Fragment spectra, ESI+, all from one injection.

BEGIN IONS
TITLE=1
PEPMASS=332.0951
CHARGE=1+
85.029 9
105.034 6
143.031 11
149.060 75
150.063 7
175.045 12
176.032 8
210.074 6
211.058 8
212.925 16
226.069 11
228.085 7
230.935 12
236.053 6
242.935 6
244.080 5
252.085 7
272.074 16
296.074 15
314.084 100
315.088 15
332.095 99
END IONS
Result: C11H19NNaO9+; most likely C11H19NO9 as [M+Na]+. No structure assigned. RT = 18 s.
Possible structures for C11H19NO9 [M+Na]+ (probability): N-acetylneuraminate, CC(=O)NC1C(O)CC(O)(C(=O)O)OC1C(O)C(O)CO 0.28; Aceneuramic acid, CC(=O)NC(C(O)CC(=O)C(=O)O)C(O)C(O)C(O)CO 0.10; CC(=O)N(O)C1C(O)CC(O)(C(=O)O)OC1CC(O)CO 0.08; CC(=O)NC1CC(O)(C(=O)O)OC(C(O)C(O)CO)C1O 0.07; CC(=O)NC(O)(CC(=O)C(=O)O)CC(O)C(O)C(O)CO 0.06; none of these 0.41
Peak formulas, by exact mass: m/z 85.029 C4H5O2+; m/z 105.034 C7H5O+; m/z 143.031 C4H8NaO4+ loss of C7H11NO5; m/z 149.060 C9H9O2+ loss of C2H10NNaO7; m/z 210.074 C8H13NNaO4+ loss of C3H6O5; m/z 211.058 C8H12NaO5+ loss of C3H7NO4; m/z 226.069 C8H13NNaO5+ loss of C3H6O4; m/z 228.085 C8H15NNaO5+ loss of C3H4O4; m/z 244.080 C8H15NNaO6+ loss of C3H4O3; m/z 252.085 C10H15NNaO5+ loss of CH4O4; m/z 272.074 C9H15NNaO7+ loss of C2H4O2; m/z 314.084 C11H17NNaO8+ loss of H2O; m/z 332.095 C11H19NNaO9+ precursor

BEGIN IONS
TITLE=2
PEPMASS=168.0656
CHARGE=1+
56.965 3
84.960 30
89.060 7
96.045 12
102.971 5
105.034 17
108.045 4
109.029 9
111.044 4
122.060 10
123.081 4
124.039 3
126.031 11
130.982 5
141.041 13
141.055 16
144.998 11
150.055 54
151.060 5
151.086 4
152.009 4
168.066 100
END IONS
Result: Composition C8H10NO3+; not identified further. RT = 21 s.
Peak formulas, by exact mass: m/z 96.045 C5H6NO+ loss of C3H4O2; m/z 105.034 C7H5O+ loss of CH5NO2; m/z 108.045 C6H6NO+ loss of C2H4O2; m/z 109.029 C6H5O2+ loss of C2H5NO; m/z 111.044 C6H7O2+ loss of C2H3NO; m/z 122.060 C7H8NO+ loss of CH2O2; m/z 124.039 C6H6NO2+ loss of C2H4O; m/z 126.031 C6H6O3+•; m/z 141.055 C7H9O3+ loss of HCN; m/z 150.055 C8H8NO2+ loss of H2O; m/z 168.066 C8H10NO3+ precursor

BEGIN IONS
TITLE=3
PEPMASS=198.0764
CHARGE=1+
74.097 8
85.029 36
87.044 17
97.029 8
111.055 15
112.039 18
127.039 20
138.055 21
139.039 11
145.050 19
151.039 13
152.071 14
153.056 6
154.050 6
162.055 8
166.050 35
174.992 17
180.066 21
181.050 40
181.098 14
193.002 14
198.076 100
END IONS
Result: The ion is best explained as C9H12NO4+. RT = 22 s.
Peak formulas, by exact mass: m/z 85.029 C4H5O2+ loss of C5H7NO2; m/z 87.044 C4H7O2+ loss of C5H5NO2; m/z 97.029 C5H5O2+ loss of C4H7NO2; m/z 112.039 C5H6NO2+ loss of C4H6O2; m/z 127.039 C6H7O3+ loss of C3H5NO; m/z 138.055 C7H8NO2+ loss of C2H4O2; m/z 139.039 C7H7O3+ loss of C2H5NO; m/z 145.050 C6H9O4+ loss of C3H3N; m/z 151.039 C8H7O3+ loss of CH5NO; m/z 152.071 C8H10NO2+ loss of CH2O2; m/z 153.056 C8H9O3+ loss of CH3NO; m/z 154.050 C7H8NO3+ loss of C2H4O; m/z 162.055 C9H8NO2+ loss of 2 H2O; m/z 166.050 C8H8NO3+ loss of CH4O; m/z 180.066 C9H10NO3+ loss of H2O; m/z 181.050 C9H9O4+ loss of NH3; m/z 198.076 C9H12NO4+ precursor

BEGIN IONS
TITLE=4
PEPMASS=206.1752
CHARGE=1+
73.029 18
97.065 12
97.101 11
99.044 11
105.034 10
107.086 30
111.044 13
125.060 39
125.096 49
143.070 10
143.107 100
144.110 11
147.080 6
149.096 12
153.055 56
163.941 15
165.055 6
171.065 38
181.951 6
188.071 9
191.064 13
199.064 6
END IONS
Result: C10H24NO3+; most likely C10H20O3 as [M+NH4]+. No structure assigned. RT = 59 s.
Peak formulas, by exact mass: m/z 73.029 C3H5O2+ loss of C7H19NO; m/z 97.065 C6H9O+ loss of C4H15NO2; m/z 97.101 C7H13+ loss of C3H11NO3; m/z 99.044 C5H7O2+ loss of C5H17NO; m/z 107.086 C8H11+ loss of C2H13NO3; m/z 125.096 C8H13O+ loss of C2H11NO2; m/z 143.107 C8H15O2+ loss of C2H9NO

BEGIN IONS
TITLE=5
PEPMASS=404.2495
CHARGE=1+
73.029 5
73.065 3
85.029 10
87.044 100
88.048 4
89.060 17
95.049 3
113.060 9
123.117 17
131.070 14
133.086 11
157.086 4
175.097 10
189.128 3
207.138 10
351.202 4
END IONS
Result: Composition C16H38NO10+; not identified further. This ion alone may not settle the call. RT = 105 s.
Peak formulas, by exact mass: m/z 73.029 C3H5O2+; m/z 85.029 C4H5O2+; m/z 87.044 C4H7O2+; m/z 89.060 C4H9O2+; m/z 113.060 C6H9O2+; m/z 123.117 C9H15+; m/z 131.070 C6H11O3+; m/z 133.086 C6H13O3+; m/z 175.097 C8H15O4+; m/z 207.138 C13H19O2+ loss of C3H19NO8; m/z 351.202 C16H31O8+ loss of 2 H2O + NH3

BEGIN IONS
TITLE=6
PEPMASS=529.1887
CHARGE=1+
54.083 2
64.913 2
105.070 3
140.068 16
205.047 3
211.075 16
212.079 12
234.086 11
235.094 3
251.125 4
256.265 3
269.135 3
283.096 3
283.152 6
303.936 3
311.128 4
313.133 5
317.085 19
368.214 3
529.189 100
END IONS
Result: C22H34NaO13+; most likely C22H34O13 as [M+Na]+. No structure assigned. RT = 105 s.
Peak formulas, by exact mass: m/z 105.070 C8H9+; m/z 205.047 C9H10NaO4+; m/z 211.075 C14H11O2+; m/z 234.086 C11H15NaO4+•; m/z 235.094 C11H16NaO4+; m/z 251.125 C12H20NaO4+; m/z 283.096 C17H15O4+; m/z 283.152 C13H24NaO5+; m/z 311.128 C19H19O4+; m/z 317.085 C11H18NaO9+; m/z 529.189 C22H34NaO13+ precursor

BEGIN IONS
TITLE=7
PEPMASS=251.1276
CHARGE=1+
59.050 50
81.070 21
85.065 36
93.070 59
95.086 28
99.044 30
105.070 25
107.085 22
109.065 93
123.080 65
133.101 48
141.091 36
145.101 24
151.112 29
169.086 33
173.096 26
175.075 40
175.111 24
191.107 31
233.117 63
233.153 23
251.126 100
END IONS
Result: No confident match or formula. RT = 133 s

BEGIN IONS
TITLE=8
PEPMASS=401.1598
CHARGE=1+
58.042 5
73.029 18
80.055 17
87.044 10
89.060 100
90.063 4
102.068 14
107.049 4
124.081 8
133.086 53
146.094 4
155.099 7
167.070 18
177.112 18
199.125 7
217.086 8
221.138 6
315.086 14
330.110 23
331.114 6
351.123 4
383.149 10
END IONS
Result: C22H25O7+; most likely C22H24O7 as [M+H]+. No structure assigned. RT = 135 s.
Peak formulas, by exact mass: m/z 73.029 C3H5O2+; m/z 87.044 C4H7O2+; m/z 89.060 C4H9O2+; m/z 107.049 C7H7O+; m/z 133.086 C6H13O3+; m/z 167.070 C9H11O3+; m/z 177.112 C8H17O4+; m/z 217.086 C13H13O3+ loss of C9H12O4; m/z 315.086 C17H15O6+ loss of C5H10O; m/z 330.110 C18H18O6+•; m/z 351.123 C21H19O5+ loss of CH6O2; m/z 383.149 C22H23O6+ loss of H2O

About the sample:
Organism or sample type: Homo sapiens
Acquired on: Q Exactive
Sample metadata: extract: ethanol-water (9:1); method: C18 reverse phase, positive ESI, Q Exactive; material: feces; time: day 1
Repository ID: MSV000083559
